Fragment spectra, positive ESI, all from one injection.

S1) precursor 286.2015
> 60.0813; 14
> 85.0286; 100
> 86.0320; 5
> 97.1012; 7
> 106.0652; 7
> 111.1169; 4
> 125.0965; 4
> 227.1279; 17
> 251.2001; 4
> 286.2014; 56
Peaks explained: 227.1279 C12H19O4+, 85.0286 C4H5O2+. Level 3: CAR 8:1 | C15H27NO4 | [M+H]+. RT 2.8 min.

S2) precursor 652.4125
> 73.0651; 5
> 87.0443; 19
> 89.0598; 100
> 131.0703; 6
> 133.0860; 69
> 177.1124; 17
Peaks explained: 133.0860 C6H13O3+, 89.0598 C4H9O2+, 87.0443 C4H7O2+. C28H58O15, [M+NH4]+: HO-PEG14-OH or an isomer (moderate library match). OCCOCCOCCOCCOCCOCCOCCOCCOCCOCCOCCOCCOCCOCCO. RT 2.5 min.

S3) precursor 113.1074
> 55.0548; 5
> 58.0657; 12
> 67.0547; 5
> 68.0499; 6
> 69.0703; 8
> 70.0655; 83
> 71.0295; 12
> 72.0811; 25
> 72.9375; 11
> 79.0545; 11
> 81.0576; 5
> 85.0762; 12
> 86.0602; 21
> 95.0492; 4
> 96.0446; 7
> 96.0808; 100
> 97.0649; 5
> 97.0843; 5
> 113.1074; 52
Main product ions: 96.0808 C6H10N+, 85.0762 C4H9N2+, 72.0811 C4H10N+, 70.0655 C4H8N+, 69.0703 C5H9+, 58.0657 C3H8N+. The ion is C6H13N2+. Confidence 1.00. RT 3.3 min.

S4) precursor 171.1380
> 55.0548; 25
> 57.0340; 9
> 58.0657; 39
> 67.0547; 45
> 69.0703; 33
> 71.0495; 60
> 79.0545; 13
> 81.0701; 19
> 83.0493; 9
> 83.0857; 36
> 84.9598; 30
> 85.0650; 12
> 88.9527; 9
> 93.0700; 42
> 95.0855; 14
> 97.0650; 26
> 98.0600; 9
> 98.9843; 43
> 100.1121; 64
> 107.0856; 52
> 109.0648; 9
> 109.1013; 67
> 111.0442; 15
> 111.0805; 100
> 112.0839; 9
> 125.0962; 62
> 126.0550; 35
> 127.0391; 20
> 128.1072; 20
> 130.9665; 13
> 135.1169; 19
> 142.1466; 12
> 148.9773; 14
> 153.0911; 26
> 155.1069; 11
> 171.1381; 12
Main product ions: 111.0805 C7H11O+, 109.1013 C8H13+. Ion C10H19O2+, likely [M+H]+ of C10H18O2; structure open. Confidence 0.97. RT 1.3 min.

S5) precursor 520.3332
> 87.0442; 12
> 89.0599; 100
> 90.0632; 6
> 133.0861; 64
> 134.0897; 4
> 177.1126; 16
Fragment formulas: 177.1126 C8H17O4+, 133.0861 C6H13O3+, 89.0599 C4H9O2+. Putatively undecaethylene glycol (C22H46O12, [M+NH4]+): OCCOCCOCCOCCOCCOCCOCCOCCOCCOCCOCCO. RT 1.8 min.

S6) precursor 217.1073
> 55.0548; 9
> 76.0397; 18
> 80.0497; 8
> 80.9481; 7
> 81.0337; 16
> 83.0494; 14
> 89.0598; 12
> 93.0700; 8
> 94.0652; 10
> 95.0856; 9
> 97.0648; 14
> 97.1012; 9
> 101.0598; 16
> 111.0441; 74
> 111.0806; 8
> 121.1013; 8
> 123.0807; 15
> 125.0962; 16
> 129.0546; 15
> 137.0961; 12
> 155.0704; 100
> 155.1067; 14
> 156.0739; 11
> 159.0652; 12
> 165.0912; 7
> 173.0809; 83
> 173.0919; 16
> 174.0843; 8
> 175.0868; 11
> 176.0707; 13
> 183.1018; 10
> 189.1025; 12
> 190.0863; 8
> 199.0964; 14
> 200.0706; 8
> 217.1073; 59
Assigned ions: 173.0809 C8H13O4+, 155.0704 C8H11O3+, 111.0441 C6H7O2+, 101.0598 C5H9O2+. Best ion formula, uncertain: C10H17O5+. Confidence 0.80. RT 1.3 min.

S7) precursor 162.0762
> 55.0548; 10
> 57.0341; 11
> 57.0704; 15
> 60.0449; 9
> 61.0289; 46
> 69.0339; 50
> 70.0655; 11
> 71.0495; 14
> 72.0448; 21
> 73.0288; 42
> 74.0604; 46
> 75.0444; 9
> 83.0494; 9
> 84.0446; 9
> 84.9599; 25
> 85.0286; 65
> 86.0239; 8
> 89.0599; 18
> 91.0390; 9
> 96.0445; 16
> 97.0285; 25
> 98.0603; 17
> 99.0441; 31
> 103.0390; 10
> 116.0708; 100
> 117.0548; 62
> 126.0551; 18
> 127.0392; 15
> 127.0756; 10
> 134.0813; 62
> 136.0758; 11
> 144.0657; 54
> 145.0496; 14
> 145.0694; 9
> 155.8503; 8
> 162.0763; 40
Peaks explained: 134.0813 C5H12NO3+, 116.0708 C5H10NO2+, 85.0286 C4H5O2+. C6H12NO4+ fits the precursor and fragments; [M+H]+ of C6H11NO4. Structure not assigned. RT 1.7 min.

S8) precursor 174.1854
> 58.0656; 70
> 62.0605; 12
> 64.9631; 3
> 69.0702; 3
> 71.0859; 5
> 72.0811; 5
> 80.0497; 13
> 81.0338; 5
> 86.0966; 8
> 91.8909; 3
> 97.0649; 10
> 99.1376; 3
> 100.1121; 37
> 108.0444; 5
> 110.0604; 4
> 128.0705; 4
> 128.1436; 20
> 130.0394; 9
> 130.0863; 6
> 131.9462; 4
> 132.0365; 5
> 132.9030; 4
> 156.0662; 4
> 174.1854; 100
Fragments: 128.1436 C8H18N+, 100.1121 C6H14N+, 86.0966 C5H12N+, 71.0859 C5H11+, 62.0605 C2H8NO+, 58.0656 C3H8N+. Ion C10H24NO+, likely [M+H]+ of C10H23NO; structure open. Likely class: Organonitrogen compounds. Confidence 0.92. RT 3.1 min.
Possible structures for C10H23NO [M+H]+ (probability): 2-(dibutylamino)ethanol, CCCCN(CCO)CCCC, p=0.32 | other, p=0.68

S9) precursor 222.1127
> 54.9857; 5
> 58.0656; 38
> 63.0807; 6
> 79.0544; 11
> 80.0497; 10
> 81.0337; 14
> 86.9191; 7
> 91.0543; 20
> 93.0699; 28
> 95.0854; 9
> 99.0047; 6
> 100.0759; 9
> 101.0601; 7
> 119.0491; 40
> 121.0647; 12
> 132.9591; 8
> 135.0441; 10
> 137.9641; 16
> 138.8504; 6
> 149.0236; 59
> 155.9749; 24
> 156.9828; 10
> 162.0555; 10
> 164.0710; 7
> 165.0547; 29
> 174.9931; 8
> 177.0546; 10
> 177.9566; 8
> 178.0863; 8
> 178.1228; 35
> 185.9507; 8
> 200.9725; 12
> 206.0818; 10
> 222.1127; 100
Fragment formulas: 149.0236 C8H5O3+, 119.0491 C8H7O+, 58.0656 C3H8N+. The ion is C12H16NO3+. Confidence 0.98. RT 1.5 min.

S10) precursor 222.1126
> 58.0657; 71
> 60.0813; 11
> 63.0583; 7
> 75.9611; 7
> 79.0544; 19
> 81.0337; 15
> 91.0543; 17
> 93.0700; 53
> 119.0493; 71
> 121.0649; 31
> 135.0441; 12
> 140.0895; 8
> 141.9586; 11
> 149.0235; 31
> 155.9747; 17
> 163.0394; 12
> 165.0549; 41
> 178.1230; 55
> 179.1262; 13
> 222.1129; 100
Main product ions: 178.1230 C11H16NO+, 119.0493 C8H7O+, 58.0657 C3H8N+. The ion is C12H16NO3+. Confidence 0.99. RT 3.2 min.

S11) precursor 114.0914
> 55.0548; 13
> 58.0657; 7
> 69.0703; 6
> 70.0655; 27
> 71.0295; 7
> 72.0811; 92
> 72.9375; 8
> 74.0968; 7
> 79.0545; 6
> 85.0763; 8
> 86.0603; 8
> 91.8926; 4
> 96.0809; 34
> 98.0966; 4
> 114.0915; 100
Fragment formulas: 96.0809 C6H10N+, 72.0811 C4H10N+, 70.0655 C4H8N+, 55.0548 C4H7+. The ion is C6H12NO+. Confidence 1.00. RT 3.0 min.

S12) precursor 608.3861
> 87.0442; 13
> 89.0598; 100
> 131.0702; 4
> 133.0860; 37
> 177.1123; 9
Main product ions: 133.0860 C6H13O3+, 89.0598 C4H9O2+, 87.0442 C4H7O2+. Level 3: C26H54O14 | [M+NH4]+ | HO-PEG13-OH or isomer | OCCOCCOCCOCCOCCOCCOCCOCCOCCOCCOCCOCCOCCO. RT 2.4 min.

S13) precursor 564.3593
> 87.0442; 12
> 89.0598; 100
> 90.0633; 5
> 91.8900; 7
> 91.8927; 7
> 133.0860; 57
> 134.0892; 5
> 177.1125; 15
Peaks explained: 177.1125 C8H17O4+, 133.0860 C6H13O3+, 89.0598 C4H9O2+, 87.0442 C4H7O2+. dodecaethylene glycol, OCCOCCOCCOCCOCCOCCOCCOCCOCCOCCOCCOCCO; C24H50O13, [M+NH4]+. No standard was run. Likely class: Organooxygen compounds. Confidence 0.94. RT 2.6 min.
Possible structures for C24H50O13 [M+NH4]+ (probability): dodecaethylene glycol, OCCOCCOCCOCCOCCOCCOCCOCCOCCOCCOCCOCCO, p=0.94 | other, p=0.06

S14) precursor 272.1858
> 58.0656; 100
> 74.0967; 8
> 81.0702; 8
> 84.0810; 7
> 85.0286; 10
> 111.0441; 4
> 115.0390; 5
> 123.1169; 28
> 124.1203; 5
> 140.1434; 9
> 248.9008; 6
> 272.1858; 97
Peaks explained: 123.1169 C9H15+, 58.0656 C3H8N+. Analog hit: 2,2,6,6-Tetramethyl-4-piperidinyl methacrylate | C=C(C)C(=O)OC1CC(C)(C)NC(C)(C)C1 | [M+H]+ | delta +46.0055 | +CH2O2. Formula C14H25NO4, [M+H]+. The formula is firmer than the structure. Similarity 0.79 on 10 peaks. RT 1.3 min.

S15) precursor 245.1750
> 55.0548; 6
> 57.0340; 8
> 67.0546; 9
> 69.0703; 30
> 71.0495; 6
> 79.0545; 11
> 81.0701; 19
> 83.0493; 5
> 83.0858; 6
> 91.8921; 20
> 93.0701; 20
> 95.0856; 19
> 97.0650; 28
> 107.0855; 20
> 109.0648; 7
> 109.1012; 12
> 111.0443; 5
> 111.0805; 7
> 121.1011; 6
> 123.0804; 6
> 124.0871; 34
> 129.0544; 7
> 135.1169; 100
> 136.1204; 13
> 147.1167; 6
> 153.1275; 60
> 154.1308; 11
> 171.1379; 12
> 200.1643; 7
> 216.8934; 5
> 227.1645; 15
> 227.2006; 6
Main product ions: 153.1275 C10H17O+, 135.1169 C10H15+, 107.0855 C8H11+, 97.0650 C6H9O+, 93.0701 C7H9+, 69.0703 C5H9+. The ion is C13H25O4+. Confidence 1.00. RT 3.3 min.

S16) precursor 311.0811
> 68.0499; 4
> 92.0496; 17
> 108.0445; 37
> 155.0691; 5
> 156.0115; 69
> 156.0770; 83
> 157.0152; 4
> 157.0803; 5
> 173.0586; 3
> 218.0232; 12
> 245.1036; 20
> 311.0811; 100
Assigned ions: 156.0770 C6H10N3O2+, 156.0115 C6H6NO2S+. [M+H]+, C12H14N4O4S, COc1cc(NS(=O)(=O)c2ccc(N)cc2)nc(OC)n1, Sulfadimethoxine [level 2] The isomer Sulfadoxine (COc1ncnc(NS(=O)(=O)c2ccc(N)cc2)c1OC) fits about as well. Belongs to Benzene and substituted derivatives. RT 3.3 min.

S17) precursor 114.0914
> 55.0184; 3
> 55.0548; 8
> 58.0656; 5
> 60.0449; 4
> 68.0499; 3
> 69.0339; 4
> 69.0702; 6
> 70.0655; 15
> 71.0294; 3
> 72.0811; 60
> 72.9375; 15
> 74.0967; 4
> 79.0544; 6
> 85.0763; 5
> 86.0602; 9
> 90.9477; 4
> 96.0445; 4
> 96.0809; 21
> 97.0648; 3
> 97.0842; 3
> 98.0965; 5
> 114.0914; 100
Fragments: 96.0809 C6H10N+, 72.0811 C4H10N+. The ion is C6H12NO+. Confidence 1.00. RT 2.5 min.

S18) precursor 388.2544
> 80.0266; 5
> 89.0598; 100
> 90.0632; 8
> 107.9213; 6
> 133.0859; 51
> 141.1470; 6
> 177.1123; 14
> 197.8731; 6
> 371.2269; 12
[M+NH4]+ of C16H34O9: Octaethylene glycol, OCCOCCOCCOCCOCCOCCOCCOCCO, or an isomer much like it. Likely class: Organooxygen compounds. Confidence 0.91. RT 2.3 min.
Possible structures for C16H34O9 [M+NH4]+ (probability): Octaethylene glycol, OCCOCCOCCOCCOCCOCCOCCOCCO, p=0.48 | other, p=0.52

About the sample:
Organism or sample type: Homo sapiens
Mass spectrometer: Q Exactive
Material: human milk
